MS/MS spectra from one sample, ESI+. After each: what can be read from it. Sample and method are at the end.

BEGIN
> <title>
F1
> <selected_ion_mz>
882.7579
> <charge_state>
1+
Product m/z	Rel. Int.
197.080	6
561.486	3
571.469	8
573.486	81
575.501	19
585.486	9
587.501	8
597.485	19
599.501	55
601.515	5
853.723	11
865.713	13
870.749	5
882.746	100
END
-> Lipid: TG 53:6 (C56H96O6, [M+NH4]+). RT = 601 s.
Fragment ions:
  197.080: C10H13O4+
  561.486: C36H65O4+
  571.469: C37H63O4+
  573.486: C37H65O4+
  575.501: C37H67O4+
  585.486: C38H65O4+
  587.501: C38H67O4+
  597.485: C39H65O4+
  599.501: C39H67O4+
  601.515: C39H69O4+
  853.723: C55H97O6+ (loss of CH3N)
  882.746: C56H100NO6+ (precursor)

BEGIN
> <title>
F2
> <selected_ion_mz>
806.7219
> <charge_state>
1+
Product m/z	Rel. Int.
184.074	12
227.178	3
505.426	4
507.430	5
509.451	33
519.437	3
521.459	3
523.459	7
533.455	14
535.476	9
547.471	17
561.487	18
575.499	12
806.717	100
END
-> Formula only (level 4): ion C50H96NO6+; adduct uncertain. RT = 603 s.
Fragment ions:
  227.178: C17H23+
  505.426: C32H57O4+
  507.430: C31H57NO4+•
  519.437: C33H59O4+
  533.455: C34H61O4+
  547.471: C35H63O4+
  561.487: C36H65O4+
  575.499: C37H67O4+
  806.717: C50H96NO6+ (precursor)

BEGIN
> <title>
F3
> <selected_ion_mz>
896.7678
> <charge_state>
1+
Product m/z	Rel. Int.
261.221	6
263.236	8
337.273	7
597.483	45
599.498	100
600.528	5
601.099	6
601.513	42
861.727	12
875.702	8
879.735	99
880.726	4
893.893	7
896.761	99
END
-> [M+NH4]+ of TG 54:6, C57H98O6 (rule-based lipid annotation). RT = 604 s.
Fragment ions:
  261.221: C18H29O+
  263.236: C18H31O+
  337.273: C21H37O3+
  597.483: C39H65O4+
  599.498: C39H67O4+
  861.727: C57H97O5+ (loss of H2O + NH3)
  896.761: C57H102NO6+ (precursor)

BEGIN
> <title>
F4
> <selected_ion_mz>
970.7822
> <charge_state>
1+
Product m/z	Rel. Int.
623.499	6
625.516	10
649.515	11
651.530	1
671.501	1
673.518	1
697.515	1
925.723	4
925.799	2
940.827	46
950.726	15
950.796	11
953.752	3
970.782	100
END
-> [M+NH4]+ of TG 60:11, C63H100O6 (rule-based lipid annotation). Only the total of carbons and double bonds is known. RT = 605 s.
Fragment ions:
  623.499: C41H67O4+
  625.516: C41H69O4+
  649.515: C43H69O4+
  925.723: C61H97O6+ (loss of C2H7N)
  953.752: C63H101O6+ (loss of NH3)
  970.782: C63H104NO6+ (precursor)

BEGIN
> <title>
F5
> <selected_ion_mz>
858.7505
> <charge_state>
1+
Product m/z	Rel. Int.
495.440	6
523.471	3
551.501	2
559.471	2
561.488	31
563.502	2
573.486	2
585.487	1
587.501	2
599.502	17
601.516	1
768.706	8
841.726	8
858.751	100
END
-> Ion formula C54H100NO6+; adduct and structure open. Class: Glycerolipids. (p = 1.00). RT = 606 s.
Fragment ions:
  495.440: C31H59O4+
  523.471: C33H63O4+
  551.501: C35H67O4+
  559.471: C36H63O4+
  561.488: C36H65O4+
  563.502: C36H67O4+
  573.486: C37H65O4+
  587.501: C38H67O4+
  599.502: C39H67O4+
  768.706: C47H94NO6+ (loss of C7H6)
  841.726: C54H97O6+ (loss of NH3)
  858.751: C54H100NO6+ (precursor)

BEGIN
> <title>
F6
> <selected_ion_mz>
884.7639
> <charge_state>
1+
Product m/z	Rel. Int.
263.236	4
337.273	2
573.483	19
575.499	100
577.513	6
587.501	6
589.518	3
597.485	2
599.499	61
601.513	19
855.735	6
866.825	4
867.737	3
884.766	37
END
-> Level 3: TG 53:5 | C56H98O6 | [M+NH4]+. RT = 614 s.
Fragment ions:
  573.483: C37H65O4+
  575.499: C37H67O4+
  587.501: C38H67O4+
  599.499: C39H67O4+
  884.766: C56H102NO6+ (precursor)

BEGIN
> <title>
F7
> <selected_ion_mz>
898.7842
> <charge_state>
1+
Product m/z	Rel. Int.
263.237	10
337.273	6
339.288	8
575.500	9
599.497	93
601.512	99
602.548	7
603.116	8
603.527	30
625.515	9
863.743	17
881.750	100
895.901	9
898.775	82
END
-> Precursor ion composition C57H104NO6+; no structure assigned. RT = 617 s.
Fragment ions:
  263.237: C18H31O+
  337.273: C21H37O3+
  339.288: C21H39O3+
  575.500: C37H67O4+
  602.548: C39H72NO3+
  625.515: C41H69O4+
  863.743: C57H99O5+ (loss of H2O + NH3)
  898.775: C57H104NO6+ (precursor)

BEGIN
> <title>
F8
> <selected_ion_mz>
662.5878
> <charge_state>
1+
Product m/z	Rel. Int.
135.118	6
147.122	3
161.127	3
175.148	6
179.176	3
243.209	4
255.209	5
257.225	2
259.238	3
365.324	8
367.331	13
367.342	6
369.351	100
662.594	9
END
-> CE 18:4, C45H72O2, [M+NH4]+; cholesteryl ester by its class-specific fragments. The chain is known only by its carbons and double bonds. RT = 623 s.
Fragment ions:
  175.148: C13H19+
  255.209: C19H27+
  369.351: C27H45+

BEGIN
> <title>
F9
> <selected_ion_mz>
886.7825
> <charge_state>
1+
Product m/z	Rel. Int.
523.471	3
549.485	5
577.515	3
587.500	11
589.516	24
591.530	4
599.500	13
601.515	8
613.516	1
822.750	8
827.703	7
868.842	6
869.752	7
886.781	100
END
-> Ion formula C56H104NO6+; adduct and structure open. Class: Glycerolipids. (p = 1.00). RT = 625 s.
Fragment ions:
  523.471: C33H63O4+
  549.485: C35H65O4+
  577.515: C37H69O4+
  587.500: C38H67O4+
  589.516: C38H69O4+
  591.530: C38H71O4+
  599.500: C39H67O4+
  601.515: C39H69O4+
  613.516: C40H69O4+
  822.750: C51H100NO6+ (loss of C5H4)
  869.752: C56H101O6+ (loss of NH3)
  886.781: C56H104NO6+ (precursor)

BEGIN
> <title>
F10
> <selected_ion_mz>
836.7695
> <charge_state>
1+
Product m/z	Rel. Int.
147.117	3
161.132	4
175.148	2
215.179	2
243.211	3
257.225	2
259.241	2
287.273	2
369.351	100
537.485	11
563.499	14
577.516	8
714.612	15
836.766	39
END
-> Ion C52H102NO6+, likely [M+NH4]+ of C52H98O6; structure open. Class: Glycerolipids. (p = 0.96). RT = 631 s.
Fragment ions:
  369.351: C27H45+
  537.485: C34H65O4+
  563.499: C36H67O4+
  577.516: C37H69O4+
  836.766: C52H102NO6+ (precursor)

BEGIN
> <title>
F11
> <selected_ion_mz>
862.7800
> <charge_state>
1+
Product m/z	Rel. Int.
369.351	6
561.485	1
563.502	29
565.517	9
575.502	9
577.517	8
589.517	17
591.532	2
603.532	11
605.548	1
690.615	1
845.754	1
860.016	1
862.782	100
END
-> Level 3: TG 51:2 | C54H100O6 | [M+NH4]+. RT = 635 s.
Fragment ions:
  369.351: C27H45+
  561.485: C36H65O4+
  563.502: C36H67O4+
  565.517: C36H69O4+
  575.502: C37H67O4+
  577.517: C37H69O4+
  589.517: C38H69O4+
  591.532: C38H71O4+
  603.532: C39H71O4+
  862.782: C54H104NO6+ (precursor)

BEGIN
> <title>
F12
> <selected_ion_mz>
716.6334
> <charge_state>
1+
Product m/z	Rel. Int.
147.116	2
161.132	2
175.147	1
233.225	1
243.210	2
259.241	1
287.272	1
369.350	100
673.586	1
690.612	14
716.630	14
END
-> Fragments are those of a cholesteryl ester. Mass fits CE 22:5, C49H78O2, as [M+NH4]+. The chain is known only by its carbons and double bonds. RT = 646 s.
Fragment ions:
  369.350: C27H45+
  716.630: C49H82NO2+ (precursor)

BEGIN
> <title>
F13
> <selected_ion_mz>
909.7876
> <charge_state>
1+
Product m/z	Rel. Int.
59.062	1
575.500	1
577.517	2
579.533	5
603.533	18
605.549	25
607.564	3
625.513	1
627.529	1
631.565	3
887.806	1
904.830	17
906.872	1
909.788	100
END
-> Ion formula probably C57H106NaO6+. RT = 655 s

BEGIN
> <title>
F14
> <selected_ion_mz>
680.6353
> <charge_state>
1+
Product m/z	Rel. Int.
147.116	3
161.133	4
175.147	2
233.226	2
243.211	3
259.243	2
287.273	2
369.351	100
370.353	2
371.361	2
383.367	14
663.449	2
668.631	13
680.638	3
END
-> Lipid: CE 19:2 (C46H78O2, [M+NH4]+). The chain is known only by its carbons and double bonds. RT = 657 s.
Fragment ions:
  369.351: C27H45+
  383.367: C28H47+
  680.638: C46H82NO2+ (precursor)

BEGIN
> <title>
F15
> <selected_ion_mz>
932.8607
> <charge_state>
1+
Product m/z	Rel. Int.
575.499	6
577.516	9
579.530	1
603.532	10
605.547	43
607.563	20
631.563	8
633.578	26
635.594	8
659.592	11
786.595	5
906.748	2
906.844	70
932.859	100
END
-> Ion formula C59H114NO6+; adduct and structure open. Class: Glycerolipids. (p = 0.97). RT = 670 s.
Fragment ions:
  575.499: C37H67O4+
  577.516: C37H69O4+
  603.532: C39H71O4+
  605.547: C39H73O4+
  607.563: C39H75O4+
  631.563: C41H75O4+
  633.578: C41H77O4+
  635.594: C41H79O4+
  659.592: C43H79O4+
  906.844: C57H112NO6+ (loss of C2H2)
  932.859: C59H114NO6+ (precursor)

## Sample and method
Organism or sample type: Homo sapiens
Material: plasma
Dataset: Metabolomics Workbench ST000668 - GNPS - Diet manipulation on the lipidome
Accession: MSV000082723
